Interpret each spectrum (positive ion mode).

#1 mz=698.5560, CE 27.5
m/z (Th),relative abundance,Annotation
55.0545,4,C4H7+
67.0543,16,C5H7+
69.0697,9,C5H9+
79.0540,15,C6H7+
81.0698,19,C6H9+
82.0649,11,C5H8N+
83.0854,4,C6H11+
91.0541,9,C7H7+
93.0698,11,C7H9+
94.0650,27,C6H8N+
95.0727,10,
95.0853,8,C7H11+
105.0695,5,C8H9+
107.0854,5,C8H11+
119.0850,4,C9H11+
121.1009,4,C9H13+
122.0962,4,C8H12N+
262.2524,100,C18H32N+
280.2625,10,C18H34NO+
500.4820,9,C34H62NO+
518.4922,17,C34H64NO2+
680.5417,10,
What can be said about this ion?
C40H76NO8+; most likely C40H75NO8 as [M+H]+. No structure assigned. Likely class: Sphingolipids.

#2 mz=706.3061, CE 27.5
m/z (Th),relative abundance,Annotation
70.0651,67,
72.0806,25,
84.0443,20,
84.0806,33,
86.0962,39,
91.0539,23,C7H7+
103.0539,40,C8H7+
119.0487,18,C8H7O+
131.0489,65,C9H7O+
137.0595,100,C8H9O2+
151.0753,32,C9H11O2+
161.0594,77,C10H9O2+
163.0750,62,C10H11O2+
174.0671,19,C11H10O2+•
175.0746,35,C11H11O2+
189.0906,48,C12H13O2+
207.1002,20,
219.1008,79,C13H15O3+
253.0849,23,C16H13O3+
265.0857,20,C17H13O3+
297.1117,19,C18H17O4+
329.1374,18,C19H21O5+
What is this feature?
Composition C35H48NO14+; not identified further.

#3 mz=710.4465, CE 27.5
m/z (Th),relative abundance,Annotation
81.0698,34,C6H9+
95.0853,61,C7H11+
105.0695,33,C8H9+
107.0853,47,C8H11+
109.1010,55,C8H13+
119.0851,88,C9H11+
121.1009,52,C9H13+
133.1009,56,C10H13+
135.1164,39,C10H15+
145.1011,46,C11H13+
147.1165,41,C11H15+
149.1327,28,C11H17+
159.1164,39,C12H15+
161.1320,30,C12H17+
175.1482,32,C13H19+
187.1477,27,C14H19+
201.1634,56,C15H21+
203.1793,36,C15H23+
213.1632,31,C16H21+
435.3235,40,
453.3359,100,C30H45O3+
471.3455,52,C30H47O4+
Which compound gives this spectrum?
Composition C38H64NO11+; not identified further. Likely class: Prenol lipids.

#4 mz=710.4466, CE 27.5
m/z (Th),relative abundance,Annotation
95.0852,50,C7H11+
105.0697,46,C8H9+
107.0853,47,C8H11+
109.1010,61,C8H13+
119.0853,59,C9H11+
121.1009,53,C9H13+
131.0852,28,C10H11+
133.1008,79,C10H13+
145.1010,46,C11H13+
147.1165,51,C11H15+
159.1164,34,C12H15+
161.1323,28,C12H17+
163.1478,34,C12H19+
175.1478,30,C13H19+
187.1476,34,C14H19+
199.1479,28,C15H19+
201.1634,36,C15H21+
203.1790,39,C15H23+
407.3293,28,
453.3355,53,
471.3455,100,
513.3567,39,
What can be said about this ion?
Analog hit: Ilexhainanoside D | CC1(C)CCC2(C(=O)OC3OC(CO)C(O)C(O)C3O)CCC3(C)C(=CCC4C5(C)CCC(O)C(C)(C(=O)O)C5CCC43C)C2C1O | [M+NH4]+ | delta +28.0313 | +C2H4. That gives C38H60O11 ([M+NH4]+). The formula is firmer than the structure.

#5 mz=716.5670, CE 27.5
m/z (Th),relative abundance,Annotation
55.0543,14,C4H7+
57.0702,26,C4H9+
60.0446,100,C2H6NO+
67.0543,31,C5H7+
69.0698,13,C5H9+
71.0853,15,C5H11+
79.0539,14,C6H7+
81.0696,32,C6H9+
83.0854,6,C6H11+
91.0537,5,C7H7+
93.0696,17,C7H9+
94.0652,5,C6H8N+
95.0852,19,C7H11+
109.1011,7,C8H13+
256.2622,13,C16H34NO+
262.2517,25,C18H32N+
280.2617,20,
298.2735,12,C18H36NO2+
306.2794,6,C20H36NO+
518.4938,5,C34H64NO2+
536.5033,75,C34H66NO3+
554.5134,49,C34H68NO4+
Identity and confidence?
C40H78NO9+; most likely C40H77NO9 as [M+H]+. No structure assigned. Likely class: Fatty Acyls.

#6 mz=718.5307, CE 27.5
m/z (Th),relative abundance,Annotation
57.0701,61,C4H9+
71.0856,32,C5H11+
73.0646,14,C4H9O+
85.1009,16,C6H13+
87.0436,14,C4H7O2+
88.1189,3,
89.0595,100,C4H9O2+
107.0699,16,C4H11O3+
117.0908,7,C6H13O2+
133.0857,49,C6H13O3+
177.1116,16,C8H17O4+
184.0745,4,C12H10NO+
243.2315,4,C15H31O2+
701.5041,4,C35H73O13+ (loss of NH3)
718.5290,6,C35H76NO13+ precursor
Which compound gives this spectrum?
C35H76NO13+; most likely C35H72O13 as [M+NH4]+. No structure assigned. Likely class: Organooxygen compounds.
Possible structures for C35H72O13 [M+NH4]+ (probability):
  CCCCCCCCCCCOCCOCCOCCOCCOCCOCCOCCOCCOCCOCCOCCOCCO, p=48%
  other, p=52%

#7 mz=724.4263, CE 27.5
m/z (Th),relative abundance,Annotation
70.0651,32,
84.0807,34,
95.0853,50,C7H11+
105.0697,41,C8H9+
107.0854,42,C8H11+
109.1011,49,C8H13+
119.0854,51,C9H11+
121.1011,41,C9H13+
133.1010,72,C10H13+
145.1008,32,C11H13+
147.1166,53,C11H15+
149.1323,27,C11H17+
159.1166,39,C12H15+
161.1324,29,C12H17+
173.1322,70,C13H17+
185.1323,39,C14H17+
187.1479,39,C14H19+
203.1795,27,C15H23+
219.1372,31,C14H19O2+
231.1374,30,C15H19O2+
467.3147,53,C30H43O4+
485.3253,100,C30H45O5+
What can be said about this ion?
Composition C38H62NO12+; not identified further.

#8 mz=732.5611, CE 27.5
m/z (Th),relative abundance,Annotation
55.0545,22,C4H7+
57.0701,12,C4H9+
60.0446,100,C2H6NO+
67.0542,35,C5H7+
69.0698,25,C5H9+
79.0540,20,C6H7+
81.0697,36,C6H9+
83.0853,15,C6H11+
91.0541,20,C7H7+
93.0697,16,C7H9+
95.0853,32,C7H11+
105.0698,12,C8H9+
109.1010,12,C8H13+
134.9813,12,
262.2524,38,C18H32N+
280.2630,26,C18H34NO+
298.2716,11,
534.4864,13,C34H64NO3+
552.4973,96,C34H66NO4+
553.4978,10,
570.5082,48,C34H68NO5+
621.4835,31,
What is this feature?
C40H78NO10+; most likely C40H77NO10 as [M+H]+. No structure assigned.

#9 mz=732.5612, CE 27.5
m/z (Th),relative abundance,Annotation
55.0545,17,C4H7+
57.0702,10,C4H9+
60.0446,100,C2H6NO+
67.0543,40,C5H7+
69.0699,24,C5H9+
79.0540,22,C6H7+
81.0697,38,C6H9+
83.0852,14,C6H11+
91.0540,14,C7H7+
93.0697,19,C7H9+
95.0852,27,C7H11+
105.0697,11,C8H9+
107.0853,10,C8H11+
109.1010,10,C8H13+
119.0854,11,C9H11+
134.9815,12,
262.2522,34,C18H32N+
280.2633,24,C18H34NO+
534.4861,12,C34H64NO3+
552.4977,87,C34H66NO4+
570.5078,41,C34H68NO5+
621.4840,28,
Best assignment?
C40H78NO10+; most likely C40H77NO10 as [M+H]+. No structure assigned. Likely class: Sphingolipids.

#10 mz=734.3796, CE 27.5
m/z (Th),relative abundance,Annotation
55.0545,9,C4H7+
61.0286,9,C2H5O2+
69.0334,18,C4H5O+
69.0698,11,C5H9+
70.0651,24,
83.0853,9,C6H11+
84.0807,8,
85.0283,100,C4H5O2+
86.0962,23,
91.0387,6,C3H7O3+
97.0282,25,C5H5O2+
97.1011,12,C7H13+
109.0283,9,C6H5O2+
120.0805,10,
127.0386,24,C6H7O3+
137.0593,6,C8H9O2+
145.0492,25,C6H9O4+
163.0595,6,C6H11O5+
177.1633,14,C13H21+
195.1739,13,C13H23O+
213.1846,37,C13H25O2+
325.1121,7,C12H21O10+
Identity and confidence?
Composition C31H60NO18+; not identified further.

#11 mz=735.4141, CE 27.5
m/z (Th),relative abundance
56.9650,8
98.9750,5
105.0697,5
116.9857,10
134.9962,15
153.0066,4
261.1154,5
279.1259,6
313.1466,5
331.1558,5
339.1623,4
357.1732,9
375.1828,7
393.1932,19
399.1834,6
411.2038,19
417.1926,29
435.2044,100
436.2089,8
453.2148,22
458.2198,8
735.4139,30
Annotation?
No confident match or formula.

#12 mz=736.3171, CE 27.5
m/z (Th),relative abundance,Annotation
70.0651,74,
72.0807,32,
84.0444,28,
84.0807,42,
86.0963,35,
91.0541,23,C7H7+
103.0538,17,C8H7+
120.0807,20,
129.0699,23,C10H9+
129.1022,23,
131.0488,29,C9H7O+
137.0595,95,C8H9O2+
151.0749,17,C9H11O2+
157.0652,17,C11H9O+
161.0595,60,C10H9O2+
163.0749,31,C10H11O2+
174.0676,28,C11H10O2+•
175.0750,25,C11H11O2+
177.0908,22,C11H13O2+
189.0907,50,C12H13O2+
201.0908,16,C13H13O2+
219.1009,100,C13H15O3+
Annotation?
Composition C36H50NO15+; not identified further.

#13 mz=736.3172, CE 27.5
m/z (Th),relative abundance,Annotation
65.0386,9,C5H5+
70.0651,10,
103.0540,21,C8H7+
110.0362,12,C6H6O2+•
111.0439,17,C6H7O2+
121.0283,9,C7H5O2+
125.0596,17,C7H9O2+
131.0490,42,C9H7O+
137.0595,22,C8H9O2+
153.0545,26,C8H9O3+
161.0595,16,C10H9O2+
163.0751,40,C10H11O2+
189.0908,8,C12H13O2+
219.1008,11,C13H15O3+
240.0772,12,C15H12O3+•
253.0855,21,C16H13O3+
283.0957,12,C17H15O4+
299.1271,9,C18H19O4+
309.1109,10,C19H17O4+
313.1061,15,C18H17O5+
327.1219,36,C19H19O5+
359.1482,100,C20H23O6+
Identity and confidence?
C36H50NO15+; most likely C36H46O15 as [M+NH4]+. No structure assigned.

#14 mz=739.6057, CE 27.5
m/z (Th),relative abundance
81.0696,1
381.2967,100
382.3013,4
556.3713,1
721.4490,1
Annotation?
Unassigned.

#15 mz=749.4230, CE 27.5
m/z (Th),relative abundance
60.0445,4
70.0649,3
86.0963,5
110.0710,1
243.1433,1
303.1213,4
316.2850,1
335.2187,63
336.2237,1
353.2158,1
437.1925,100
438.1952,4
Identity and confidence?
No annotation.

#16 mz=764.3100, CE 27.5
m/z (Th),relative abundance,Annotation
70.0651,31,
72.0805,13,
84.0442,10,
84.0806,15,
85.0283,21,C4H5O2+
86.0963,16,
91.0540,11,C7H7+
103.0540,29,C8H7+
105.0696,11,C8H9+
121.0646,10,C8H9O+
131.0490,52,C9H7O+
137.0596,100,C8H9O2+
148.0512,11,C9H8O2+•
151.0388,79,C8H7O3+
153.0545,10,C8H9O3+
161.0595,12,C10H9O2+
163.0751,35,C10H11O2+
167.0701,19,C9H11O3+
175.0750,11,C11H11O2+
181.0493,29,C9H9O4+
191.0699,76,C11H11O3+
387.1429,40,C21H23O7+
What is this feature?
Composition C37H50NO16+; not identified further. Likely class: Lignan glycosides.

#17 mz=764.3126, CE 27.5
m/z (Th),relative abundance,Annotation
70.0651,40,
72.0805,9,
84.0443,9,
84.0807,16,
86.0963,15,
103.0539,30,C8H7+
107.0491,9,C7H7O+
119.0490,11,C8H7O+
120.0803,10,
131.0488,51,C9H7O+
133.0644,8,C9H9O+
137.0594,100,C8H9O2+
147.0439,12,C9H7O2+
148.0515,8,
151.0388,84,C8H7O3+
163.0749,32,C10H11O2+
167.0698,13,C9H11O3+
181.0491,26,C9H9O4+
191.0698,80,C11H11O3+
263.0908,15,C14H15O5+
387.1427,40,C21H23O7+
704.2559,11,C34H42NO15+ (loss of C3H8O)
Best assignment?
Composition C37H50NO16+; not identified further. Likely class: Lignan glycosides.

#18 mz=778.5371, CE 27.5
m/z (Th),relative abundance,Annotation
60.0810,9,C3H10N+
71.0727,6,
86.0962,51,C5H12N+
98.9839,7,H4O4P+
104.1064,2,
124.9996,37,C2H6O4P+
135.0770,1,
184.0730,100,C5H15NO4P+
185.0762,1,
378.0152,1,
778.5291,4,C44H77NO8P+ precursor
What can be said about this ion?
Level 3: PC 36:6 | C44H76NO8P | [M+H]+. Sum composition; the individual chains are not resolved.

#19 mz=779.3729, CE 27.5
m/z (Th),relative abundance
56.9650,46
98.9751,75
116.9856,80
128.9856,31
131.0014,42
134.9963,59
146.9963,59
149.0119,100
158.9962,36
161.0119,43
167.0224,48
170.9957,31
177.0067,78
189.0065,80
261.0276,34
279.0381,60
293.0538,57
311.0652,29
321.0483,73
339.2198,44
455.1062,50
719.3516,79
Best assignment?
Unknown.

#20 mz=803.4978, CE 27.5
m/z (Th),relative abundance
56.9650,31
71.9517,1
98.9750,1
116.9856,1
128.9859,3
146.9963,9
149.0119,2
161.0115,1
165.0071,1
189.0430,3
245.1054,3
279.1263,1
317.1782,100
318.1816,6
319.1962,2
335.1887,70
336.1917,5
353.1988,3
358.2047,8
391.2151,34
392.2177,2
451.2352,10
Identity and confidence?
No annotation.

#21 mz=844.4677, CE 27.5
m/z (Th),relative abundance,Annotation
85.0282,47,C4H5O2+
95.0852,25,C7H11+
105.0696,29,C8H9+
107.0854,30,C8H11+
119.0853,30,C9H11+
121.1009,26,C9H13+
131.0852,23,C10H11+
133.1010,42,C10H13+
145.1011,38,C11H13+
147.1166,27,C11H15+
159.1166,54,C12H15+
173.1322,47,C13H17+
175.1478,28,C13H19+
177.1634,24,C13H21+
187.1477,85,C14H19+
189.1634,67,C14H21+
205.1584,82,C14H21O+
207.1737,22,C14H23O+
233.1531,47,C15H21O2+
393.3142,61,C28H41O+
439.3195,100,C29H43O3+
467.3143,55,C30H43O4+
Which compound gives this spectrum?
Composition C42H70NO16+; not identified further.

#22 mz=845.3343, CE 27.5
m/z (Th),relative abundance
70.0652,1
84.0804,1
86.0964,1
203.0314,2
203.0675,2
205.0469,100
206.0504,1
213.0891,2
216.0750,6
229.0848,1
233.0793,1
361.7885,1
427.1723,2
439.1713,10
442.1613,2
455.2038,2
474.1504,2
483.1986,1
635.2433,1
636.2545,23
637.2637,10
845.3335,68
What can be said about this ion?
Unknown.

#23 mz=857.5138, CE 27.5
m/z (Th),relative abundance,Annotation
67.0543,23,C5H7+
69.0699,8,C5H9+
71.0855,9,C5H11+
79.0540,6,C6H7+
81.0697,22,C6H9+
83.0855,3,
85.1009,3,
91.0536,2,
93.0697,7,C7H9+
95.0854,19,C7H11+
109.1011,7,C8H13+
120.9660,3,
121.1013,2,
123.1169,1,
135.1172,2,
203.0526,9,C6H12NaO6+
265.0080,8,C6H11NaO8P+
283.0184,100,C6H13NaO9P+
284.0218,5,
575.5000,14,C35H68NaO4+
597.4838,10,
857.5119,37,C43H79NaO13P+ precursor
Best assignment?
C43H79NaO13P+; most likely C43H79O13P as [M+Na]+. No structure assigned. Likely class: Glycerophospholipids.

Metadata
Source given for the study: Manihot esculenta
Mass spectrometer: Q Exactive
Project: Reference metabolome of Manihot esculenta, several tissues, redundant spectra removed
